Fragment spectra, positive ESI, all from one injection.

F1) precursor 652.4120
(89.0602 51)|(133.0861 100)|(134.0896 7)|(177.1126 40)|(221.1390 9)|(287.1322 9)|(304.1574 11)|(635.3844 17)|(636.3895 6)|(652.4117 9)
Level 3: C28H58O15 | [M+NH4]+ | HO-PEG14-OH or isomer | O(CCOCCOCCO)CCOCCOCCOCCOCCOCCOCCOCCOCCOCCOCCO. Elutes at 3.5 min.
Assigned peaks: 652.4117 C28H62NO15+ precursor; 221.1390 C10H21O5+; 177.1126 C8H17O4+; 133.0861 C6H13O3+; 89.0602 C4H9O2+

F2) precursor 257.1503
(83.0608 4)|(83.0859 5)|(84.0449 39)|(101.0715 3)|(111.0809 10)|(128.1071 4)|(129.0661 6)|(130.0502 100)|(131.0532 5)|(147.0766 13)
Likely formula C12H20N2O4 ([M+H]+, ion C12H21N2O4+). Likely class: Carboxylic acids and derivatives. Elutes at 3.0 min.
Possible structures for C12H20N2O4 [M+H]+ (probability): N(2)-[(2E)-3-methylhex-2-enoyl]-glutamine, CCCC(C)=CC(=O)NC(CCC(N)=O)C(=O)O: 0.17; 5-amino-2-(hept-2-enoylamino)-5-oxopentanoic acid, CCCCC=CC(=O)NC(CCC(N)=O)C(=O)O (in silico): 0.06; something else: 0.77
Assigned peaks: 147.0766 C5H11N2O3+; 130.0502 C5H8NO3+; 129.0661 C5H9N2O2+; 128.1071 C7H14NO+; 111.0809 C7H11O+; 84.0449 C4H6NO+; 83.0859 C6H11+

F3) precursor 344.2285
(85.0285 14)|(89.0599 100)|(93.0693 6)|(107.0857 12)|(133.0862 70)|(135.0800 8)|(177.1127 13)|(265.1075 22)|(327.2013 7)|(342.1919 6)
Best structure, with high confidence: heptaethylene glycol, OCCOCCOCCOCCOCCOCCOCCO (C14H30O8, [M+NH4]+). Likely class: Organooxygen compounds. Elutes at 2.7 min.
Possible structures for C14H30O8 [M+NH4]+ (probability): heptaethylene glycol, OCCOCCOCCOCCOCCOCCOCCO: 0.91; something else: 0.09
Assigned peaks: 327.2013 C14H31O8+ (NH3 lost); 177.1127 C8H17O4+ from *CCOCCOCCOCCO; 135.0800 C9H11O+; 133.0862 C6H13O3+ from *CCOCCOCCO; 107.0857 C8H11+; 93.0693 C7H9+; 89.0599 C4H9O2+ from *CCOCCO; 85.0285 C4H5O2+

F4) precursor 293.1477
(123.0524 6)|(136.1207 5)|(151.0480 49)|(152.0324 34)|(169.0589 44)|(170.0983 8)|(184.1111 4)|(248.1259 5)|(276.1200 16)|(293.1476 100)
The ion is C13H22N2NaO4+. Likely class: Carboxylic acids and derivatives. Elutes at 3.5 min.
Assigned peaks: 293.1476 C13H22N2NaO4+ precursor; 248.1259 C12H19NNaO3+ (CH3NO lost); 169.0589 C5H10N2NaO3+; 152.0324 C5H7NNaO3+; 151.0480 C5H8N2NaO2+; 123.0524 C4H8N2NaO+

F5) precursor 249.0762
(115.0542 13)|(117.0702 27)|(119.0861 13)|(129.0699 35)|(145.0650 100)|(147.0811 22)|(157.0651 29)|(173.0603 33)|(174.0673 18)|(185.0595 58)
Likely formula C13H12O5 ([M+H]+, ion C13H13O5+). Elutes at 2.8 min.
Assigned peaks: 185.0595 C12H9O2+ (CH2O2 + H2O lost); 174.0673 C11H10O2+•; 173.0603 C11H9O2+ (C2H4O3 lost); 157.0651 C11H9O+ (C2H4O4 lost); 147.0811 C10H11O+; 145.0650 C10H9O+; 129.0699 C10H9+; 119.0861 C9H11+; 117.0702 C9H9+; 115.0542 C9H7+

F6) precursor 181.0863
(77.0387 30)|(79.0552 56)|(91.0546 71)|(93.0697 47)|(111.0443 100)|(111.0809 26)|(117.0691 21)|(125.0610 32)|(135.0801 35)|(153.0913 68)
The ion is C10H13O3+. Elutes at 3.3 min.
Assigned peaks: 153.0913 C9H13O2+ (CO lost); 135.0801 C9H11O+ (CH2O2 lost); 117.0691 C9H9+ (CH2O2 + H2O lost); 111.0809 C7H11O+ (C3H2O2 lost); 111.0443 C6H7O2+ (C4H6O lost); 93.0697 C7H9+ (C3H4O3 lost); 91.0546 C7H7+ (C3H6O3 lost); 79.0552 C6H7+; 77.0387 C6H5+

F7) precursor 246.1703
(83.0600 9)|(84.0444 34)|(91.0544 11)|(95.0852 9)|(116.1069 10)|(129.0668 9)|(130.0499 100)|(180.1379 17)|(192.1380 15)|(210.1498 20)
The ion is C12H24NO4+. Elutes at 2.7 min.
Assigned peaks: 210.1498 C12H20NO2+ (2 H2O lost); 192.1380 C12H18NO+ (3 H2O lost); 180.1379 C11H18NO+ (CH6O3 lost); 130.0499 C5H8NO3+; 116.1069 C6H14NO+; 95.0852 C7H11+; 91.0544 C7H7+; 84.0444 C4H6NO+

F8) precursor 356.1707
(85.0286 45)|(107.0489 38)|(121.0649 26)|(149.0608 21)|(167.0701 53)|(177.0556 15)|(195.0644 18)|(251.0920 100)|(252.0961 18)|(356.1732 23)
The ion is C17H26NO7+. Elutes at 2.9 min.
Assigned peaks: 356.1732 C17H26NO7+ precursor; 251.0920 C13H15O5+; 177.0556 C10H9O3+; 167.0701 C9H11O3+; 149.0608 C9H9O2+; 121.0649 C8H9O+; 107.0489 C7H7O+; 85.0286 C4H5O2+

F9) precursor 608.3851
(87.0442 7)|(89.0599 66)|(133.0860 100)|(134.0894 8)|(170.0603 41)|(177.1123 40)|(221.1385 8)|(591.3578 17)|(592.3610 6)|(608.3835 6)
The ion is C26H58NO14+. Likely class: Organooxygen compounds. Elutes at 3.4 min.
Assigned peaks: 608.3835 C26H58NO14+ precursor; 591.3578 C26H55O14+ (NH3 lost); 221.1385 C10H21O5+; 177.1123 C8H17O4+; 170.0603 C11H8NO+; 133.0860 C6H13O3+; 89.0599 C4H9O2+; 87.0442 C4H7O2+

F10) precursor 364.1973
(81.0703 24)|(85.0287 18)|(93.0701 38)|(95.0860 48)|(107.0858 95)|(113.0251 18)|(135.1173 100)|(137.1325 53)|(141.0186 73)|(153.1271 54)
Likely formula C16H26O8 ([M+NH4]+, ion C16H30NO8+). Likely class: Organooxygen compounds. Elutes at 3.6 min.
Assigned peaks: 153.1271 C10H17O+; 141.0186 C6H5O4+; 137.1325 C10H17+; 135.1173 C10H15+; 107.0858 C8H11+; 95.0860 C7H11+; 93.0701 C7H9+; 85.0287 C4H5O2+; 81.0703 C6H9+

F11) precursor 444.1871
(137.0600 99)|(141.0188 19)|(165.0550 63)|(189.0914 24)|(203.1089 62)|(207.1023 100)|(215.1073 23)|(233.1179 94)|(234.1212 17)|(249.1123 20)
Likely formula C20H26O10 ([M+NH4]+, ion C20H30NO10+). Likely class: Organooxygen compounds. Elutes at 3.5 min.
Possible structures for C20H26O10 [M+NH4]+ (probability): delta-CEHC glucuronide, Cc1cc(OC2OC(C(=O)O)C(O)C(O)C2O)cc2c1OC(C)(CCC(=O)O)CC2: 0.13; something else: 0.87
Assigned peaks: 249.1123 C14H17O4+; 233.1179 C14H17O3+; 215.1073 C14H15O2+; 207.1023 C12H15O3+; 189.0914 C12H13O2+; 165.0550 C9H9O3+; 141.0188 C6H5O4+; 137.0600 C8H9O2+

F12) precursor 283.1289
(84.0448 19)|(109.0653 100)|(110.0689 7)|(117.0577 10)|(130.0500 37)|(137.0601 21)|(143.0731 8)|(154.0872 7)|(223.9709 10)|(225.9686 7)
The ion is C13H19N2O5+. Likely class: Carboxylic acids and derivatives. Elutes at 3.0 min.
Assigned peaks: 154.0872 C8H12NO2+; 137.0601 C8H9O2+; 130.0500 C5H8NO3+; 117.0577 C8H7N+•; 109.0653 C7H9O+; 84.0448 C4H6NO+

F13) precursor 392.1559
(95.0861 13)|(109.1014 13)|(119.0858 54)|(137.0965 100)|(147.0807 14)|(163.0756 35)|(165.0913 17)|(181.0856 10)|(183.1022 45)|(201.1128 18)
Likely formula C16H22O10 ([M+NH4]+, ion C16H26NO10+). Elutes at 3.3 min.
Assigned peaks: 201.1128 C10H17O4+; 183.1022 C10H15O3+; 181.0856 C10H13O3+; 165.0913 C10H13O2+; 163.0756 C10H11O2+; 147.0807 C10H11O+; 137.0965 C9H13O+; 119.0858 C9H11+; 109.1014 C8H13+; 95.0861 C7H11+

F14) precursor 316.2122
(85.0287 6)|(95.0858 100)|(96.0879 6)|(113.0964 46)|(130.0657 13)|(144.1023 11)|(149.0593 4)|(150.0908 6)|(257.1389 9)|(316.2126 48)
The ion is C16H30NO5+. Elutes at 3.4 min.
Assigned peaks: 316.2126 C16H30NO5+ precursor; 257.1389 C13H21O5+ (C3H9N lost); 150.0908 C9H12NO+; 149.0593 C9H9O2+; 144.1023 C7H14NO2+; 130.0657 C9H8N+; 113.0964 C7H13O+; 95.0858 C7H11+; 85.0287 C4H5O2+

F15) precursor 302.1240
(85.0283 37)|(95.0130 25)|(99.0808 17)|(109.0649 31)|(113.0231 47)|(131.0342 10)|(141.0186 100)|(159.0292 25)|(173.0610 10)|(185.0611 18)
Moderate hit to P-cresol glucuronide, Cc1ccc(OC2OC(C(=O)O)C(O)C(O)C2O)cc1; C13H16O7 as [M+NH4]+. The formula is firmer than the structure. Compound class: Organic oxygen compounds > Organooxygen compounds. Elutes at 2.8 min.
Assigned peaks: 173.0610 C11H9O2+; 159.0292 C6H7O5+; 141.0186 C6H5O4+; 131.0342 C5H7O4+; 113.0231 C5H5O3+; 109.0649 C7H9O+; 95.0130 C5H3O2+; 85.0283 C4H5O2+

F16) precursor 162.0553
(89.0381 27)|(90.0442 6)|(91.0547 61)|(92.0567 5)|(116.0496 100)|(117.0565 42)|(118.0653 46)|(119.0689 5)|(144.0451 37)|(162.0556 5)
Indole-3-carboxylic acid, C9H7NO2, [M+H]+, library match (level 2). SMILES O=C(O)c1c[nH]c2ccccc12. Class: Organoheterocyclic compounds / Indoles and derivatives. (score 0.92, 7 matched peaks). Elutes at 2.7 min.
Assigned peaks: 162.0556 C9H8NO2+ precursor; 144.0451 C9H6NO+ (H2O lost); 118.0653 C8H8N+ (CO2 lost); 116.0496 C8H6N+ (CH2O2 lost); 91.0547 C7H7+ (C2HNO2 lost); 89.0381 C7H5+ (C2H3NO2 lost)

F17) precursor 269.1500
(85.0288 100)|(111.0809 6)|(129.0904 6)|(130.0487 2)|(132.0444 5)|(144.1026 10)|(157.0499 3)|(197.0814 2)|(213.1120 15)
Tentative composition C13H21N2O4+. Elutes at 3.2 min.
Possible structures for C13H20N2O4 [M+H]+ (probability): Cn1cccc1C(=O)OC(CC(=O)[O-])C[N+](C)(C)C (in silico): 0.07; C[N+](C)(C)CC(CC(=O)[O-])OC(=O)Cn1cccc1 (in silico): 0.04; something else: 0.89
Assigned peaks: 213.1120 C11H17O4+ (C2H4N2 lost); 144.1026 C7H14NO2+; 132.0444 C8H6NO+; 129.0904 C7H13O2+; 111.0809 C7H11O+; 85.0288 C4H5O2+

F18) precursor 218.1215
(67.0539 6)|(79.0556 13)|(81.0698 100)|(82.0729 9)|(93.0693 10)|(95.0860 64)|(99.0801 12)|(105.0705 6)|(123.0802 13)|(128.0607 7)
The ion is C10H20NO2S+. Elutes at 3.2 min.
Assigned peaks: 123.0802 C8H11O+ (C2H9NOS lost); 105.0705 C8H9+; 99.0801 C6H11O+; 95.0860 C7H11+; 93.0693 C7H9+; 81.0698 C6H9+; 67.0539 C5H7+

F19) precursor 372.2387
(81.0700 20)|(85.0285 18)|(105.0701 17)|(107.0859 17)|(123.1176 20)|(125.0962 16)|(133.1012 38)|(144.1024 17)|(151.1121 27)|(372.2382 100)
Fragments are those of a acylcarnitine. Mass fits CAR 12:2;O2, C19H33NO6, as [M+H]+. Elutes at 3.5 min.
Assigned peaks: 372.2382 C19H34NO6+ precursor; 151.1121 C10H15O+; 144.1024 C7H14NO2+; 133.1012 C10H13+; 125.0962 C8H13O+; 123.1176 C9H15+; 107.0859 C8H11+; 105.0701 C8H9+; 85.0285 C4H5O2+; 81.0700 C6H9+

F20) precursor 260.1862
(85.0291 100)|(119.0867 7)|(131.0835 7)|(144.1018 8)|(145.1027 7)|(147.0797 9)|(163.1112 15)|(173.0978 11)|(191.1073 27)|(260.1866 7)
The ion is C13H26NO4+. Elutes at 3.2 min.
Assigned peaks: 260.1866 C13H26NO4+ precursor; 163.1112 C11H15O+ (C2H11NO3 lost); 147.0797 C10H11O+; 144.1018 C7H14NO2+; 85.0291 C4H5O2+

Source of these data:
Organism: Homo sapiens
Acquired on: maXis
Study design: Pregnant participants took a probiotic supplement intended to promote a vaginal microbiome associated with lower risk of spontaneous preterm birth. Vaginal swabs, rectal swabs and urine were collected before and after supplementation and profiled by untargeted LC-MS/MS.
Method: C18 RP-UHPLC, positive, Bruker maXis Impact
Clinical group: pregnant
Treatment: before probiotic supplement
Material: urine
Project: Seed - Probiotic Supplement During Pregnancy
